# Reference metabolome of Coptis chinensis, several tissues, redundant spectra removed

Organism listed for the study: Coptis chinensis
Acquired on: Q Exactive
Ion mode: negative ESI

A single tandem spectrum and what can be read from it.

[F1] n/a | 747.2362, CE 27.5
very strong (70-100%)	85.0295 [C4H5O2-]
strong (30-70%)	191.0198 [C6H7O7-]; 747.2368 [C32H43O20- precursor]
medium (10-30%)	57.0346 [C3H5O-]; 59.0139 [C2H3O2-]; 145.0870 [C7H13O3-]; 193.0512 [C10H9O4-]; 307.1407 [C13H23O8-]
weak (0-10%)	71.0137 [C3H3O2-]; 89.0243 [C3H5O3-]; 101.0242; 111.0088; 129.0193 [C5H5O4-]; 147.0298 [C5H7O5-]; 173.0454 [C7H9O5-]; 191.0558 [C7H11O6-]
Annotation: Best ion formula, uncertain: C32H43O20-. Estimated probability 0.51.
